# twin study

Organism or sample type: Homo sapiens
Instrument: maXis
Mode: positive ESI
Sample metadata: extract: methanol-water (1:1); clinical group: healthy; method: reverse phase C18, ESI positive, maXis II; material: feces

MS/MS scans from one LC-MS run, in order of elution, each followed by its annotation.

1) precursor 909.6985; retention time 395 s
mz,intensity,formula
147.119,19,
163.113,13,
163.149,23,C12H19+
175.147,20,C13H19+
189.164,24,C14H21+
191.181,13,
203.180,48,C15H23+
205.159,66,C14H21O+
409.348,100,C29H45O+
410.353,19,
437.339,31,C30H45O2+
438.341,19,
455.353,93,C30H47O3+
456.357,17,
Composition C60H93O6+; not identified further.

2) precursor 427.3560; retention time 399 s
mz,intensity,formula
95.085,30,C7H11+
109.103,27,
111.079,23,
133.102,20,
135.080,28,C9H11O+
135.118,32,C10H15+
159.116,21,C12H15+
165.091,100,C10H13O2+
173.131,27,
177.162,36,
189.164,20,C14H21+
207.174,28,C14H23O+
409.344,94,C29H45O+ loss of H2O
427.355,76,precursor
Composition C29H47O2+; not identified further. Possibly formed in the source.

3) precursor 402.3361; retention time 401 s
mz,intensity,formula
91.052,2,
97.102,2,C7H13+
103.053,4,C8H7+
120.081,7,
121.064,49,C8H9O+
122.067,5,
138.090,38,C8H12NO+
139.096,2,
150.060,1,
166.085,15,
167.090,2,
247.244,1,
265.254,1,
402.337,100,precursor
Tentative: FA 18:1 amide of tyramine (C26H43NO2, [M+H]+). Belongs to N-acyl amide.

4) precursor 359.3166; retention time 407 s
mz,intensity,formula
81.070,63,C6H9+
83.085,39,C6H11+
95.086,100,C7H11+
97.102,42,C7H13+
103.038,13,C4H7O3+
109.100,39,C8H13+
110.104,9,
123.115,28,
124.117,8,
125.132,11,C9H17+
137.134,12,
138.138,9,
151.149,13,
281.289,17,
C21H43O4+; most likely C21H42O4 as [M+H]+. No structure assigned. Class: Fatty Acyls.
Structure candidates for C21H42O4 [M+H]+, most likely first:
CCCCCCCCCCCCCCCC(O)CC(O)COC(C)=O (in silico) 15%
not listed 85%

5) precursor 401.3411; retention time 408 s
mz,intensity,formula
97.100,2,
111.116,5,C8H15+
137.059,100,C8H9O2+
138.063,9,
151.074,6,C9H11O2+
163.075,15,C10H11O2+
165.091,3,
177.090,41,C11H13O2+
178.093,3,
191.107,18,C12H15O2+
193.121,3,
205.123,3,
275.202,2,
401.341,13,precursor
Composition C27H45O2+; not identified further. Class: Prenol lipids.
Structure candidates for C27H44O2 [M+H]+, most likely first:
CC(=CCCC1(C)CCc2cc(O)cc(C)c2O1)CCCC(C)CCCC(C)C 30%
not listed 70%

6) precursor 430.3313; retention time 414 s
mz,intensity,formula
93.069,3,
95.084,4,
103.054,3,
104.057,2,
107.054,3,
120.081,100,C8H10N+
121.084,8,
131.047,4,
149.097,12,
166.086,88,C9H12NO2+
167.089,3,
265.256,3,
413.403,2,
C27H44NO3+; most likely C27H43NO3 as [M+H]+. No structure assigned. Class: Carboxylic acids and derivatives.

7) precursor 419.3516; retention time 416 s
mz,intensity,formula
81.067,3,
97.102,3,
109.064,9,C7H9O+
121.065,5,C8H9O+
137.060,100,C8H9O2+
138.064,7,
149.095,3,
163.075,14,C10H11O2+
177.091,59,C11H13O2+
178.095,7,
191.107,27,C12H15O2+
205.130,4,
401.337,3,
419.347,9,
Composition C27H47O3+; not identified further. Class: Prenol lipids.

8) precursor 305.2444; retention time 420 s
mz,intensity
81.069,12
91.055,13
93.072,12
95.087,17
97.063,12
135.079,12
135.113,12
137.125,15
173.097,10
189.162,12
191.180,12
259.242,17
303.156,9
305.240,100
Not annotated.

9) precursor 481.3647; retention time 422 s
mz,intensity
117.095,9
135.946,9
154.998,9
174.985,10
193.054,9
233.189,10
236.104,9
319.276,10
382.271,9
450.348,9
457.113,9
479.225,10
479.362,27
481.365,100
No confident match or formula.

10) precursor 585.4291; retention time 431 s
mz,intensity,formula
109.101,100,C8H13+
119.086,17,C9H11+
125.095,13,
145.101,18,C11H13+
157.101,13,C12H13+
159.115,10,
173.131,11,
175.148,11,C13H19+
183.117,10,C14H15+
197.133,11,C15H17+
209.132,10,C16H17+
221.152,8,C14H21O2+
492.363,20,
585.426,30,precursor
Level 3: C40H56O3 | [M+H]+ | Antheraxanthin or isomer | CC(C=CC=C(C)C=CC1=C(C)CC(O)CC1(C)C)=CC=CC=C(C)C=CC=C(C)C=CC12OC1(C)CC(O)CC2(C)C. Class: Prenol lipids.

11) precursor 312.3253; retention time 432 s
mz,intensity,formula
81.079,1,
83.084,1,
88.075,2,C4H10NO+
97.066,1,
102.094,1,
139.114,1,
167.104,1,
242.246,3,C15H32NO+ loss of C5H10
256.262,10,C16H34NO+ loss of C4H8
257.267,2,
271.264,3,
289.277,1,
310.313,2,
312.327,100,precursor
C20H42NO+; most likely C20H41NO as [M+H]+. No structure assigned.
Structure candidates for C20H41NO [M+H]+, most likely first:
N-butylhexadecanamide, CCCCCCCCCCCCCCCC(=O)NCCCC 12%
not listed 88%

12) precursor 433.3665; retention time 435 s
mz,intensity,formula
123.080,2,
150.068,2,
151.075,100,C9H11O2+
152.078,9,
177.089,3,
191.107,19,C12H15O2+
192.108,2,
205.120,5,
414.349,5,
415.351,4,
433.362,14,precursor
C28H49O3+; most likely C28H48O3 as [M+H]+. No structure assigned. Class: Prenol lipids.
Structure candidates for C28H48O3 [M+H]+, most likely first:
13'-Hydroxy-gamma-tocopherol, Cc1c(O)cc2c(c1C)OC(C)(CCCC(C)CCCC(C)CCCC(C)CO)CC2 30%
Cc1cc(O)c(C)c2c1OC(C)(CCCC(C)CCCC(C)CCCC(C)CO)CC2 (in silico) 4%
not listed 66%

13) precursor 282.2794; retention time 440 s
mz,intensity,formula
83.085,7,C6H11+
93.070,5,C7H9+
95.085,9,C7H11+
96.082,6,C6H10N+
97.100,5,
107.084,8,C8H11+
110.096,9,C7H12N+
124.112,6,C8H14N+
138.127,9,C9H16N+
166.160,10,
180.172,5,
264.269,16,C18H34N+ loss of H2O
265.267,5,
282.278,100,precursor
Composition C18H36NO+; not identified further.
Structure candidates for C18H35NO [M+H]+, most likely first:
N#CCCCCCCCCCCCCCCCCCO (in silico) 7%
N-cyclooctadecylidenehydroxylamine, ON=C1CCCCCCCCCCCCCCCCC1 4%
not listed 89%

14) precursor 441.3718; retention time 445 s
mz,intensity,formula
95.085,10,C7H11+
107.085,12,C8H11+
137.096,22,C9H13O+
138.098,13,
149.097,15,
163.113,12,
165.090,100,C10H13O2+
189.159,11,
203.108,12,C13H15O2+
231.139,13,
287.236,18,C20H31O+
427.359,32,C29H47O2+ loss of CH2
439.356,11,
441.368,90,precursor
Composition C30H49O2+; not identified further.
Structure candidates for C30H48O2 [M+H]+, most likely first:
C#CC1(CCCC(C)CCCC(C)CCCC(C)C)CCc2c(C)c(O)c(C)c(C)c2O1 6%
11-oxo-beta-amyrin, CC1(C)CCC2(C)CCC3(C)C(=CC(=O)C4C5(C)CCC(O)C(C)(C)C5CCC43C)C2C1 4%
not listed 90%

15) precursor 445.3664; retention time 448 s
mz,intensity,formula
83.084,18,C6H11+
111.120,27,
137.136,17,
145.099,15,
149.095,20,C10H13O+
159.117,17,C12H15+
165.090,100,C10H13O2+
166.094,26,
173.097,17,C12H13O+
203.107,27,C13H15O2+
231.132,17,
427.355,40,C29H47O2+ loss of H2O
428.362,28,C29H48O2+•
429.371,20,
Composition C29H49O3+; not identified further.

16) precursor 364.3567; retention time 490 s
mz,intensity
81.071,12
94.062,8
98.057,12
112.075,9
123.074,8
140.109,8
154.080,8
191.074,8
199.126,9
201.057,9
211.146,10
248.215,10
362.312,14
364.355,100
Not annotated.

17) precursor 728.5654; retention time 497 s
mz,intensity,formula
108.082,11,C7H10N+
259.244,18,
276.267,100,C19H34N+
277.271,18,
294.277,12,C19H36NO+
368.318,25,C22H42NO3+
530.494,61,C35H64NO2+
531.494,25,
532.513,18,
548.500,69,C35H66NO3+
549.507,28,
550.517,12,C35H68NO3+
710.555,82,C41H76NO8+ loss of H2O
711.562,56,C41H77NO8+•
[M+H]+ of HexCer 35:2;O3, C41H77NO9.

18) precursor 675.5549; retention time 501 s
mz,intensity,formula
93.068,7,
101.061,8,
109.103,8,
121.098,13,
133.102,7,C10H13+
161.132,11,C12H17+
173.133,10,C13H17+
189.164,7,C14H21+
215.182,11,
283.263,16,C18H35O2+
300.264,8,
355.265,16,C24H35O2+
357.279,100,C24H37O2+
358.283,18,
Composition C42H75O6+; not identified further.

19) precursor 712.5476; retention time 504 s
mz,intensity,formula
158.077,4,
159.115,3,
187.148,4,
264.264,6,
282.279,3,
321.259,4,
332.221,4,C20H30NO3+
339.270,11,C24H35O+
414.301,100,C26H40NO3+
415.302,36,
518.492,5,C34H64NO2+
536.503,6,C34H66NO3+
698.566,3,
710.528,3,
C44H74NO6+; most likely C44H73NO6 as [M+H]+. No structure assigned. Class: Steroids and steroid derivatives.
Structure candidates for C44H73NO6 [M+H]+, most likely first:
CCCCCC=CCC=CCCCCCCCC(=O)OC1CCC2(C)C(CCC3C2CC(O)C2(C)C(C(C)CCC(=O)NCC(=O)O)CCC32)C1 48%
not listed 52%

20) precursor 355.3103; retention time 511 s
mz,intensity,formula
133.063,1,
143.058,2,
158.083,5,C10H10N2+•
159.090,2,C10H11N2+
171.091,10,C11H11N2+
172.093,1,
241.171,1,C16H21N2+
353.358,2,
355.310,100,precursor
Composition C24H39N2+; not identified further.
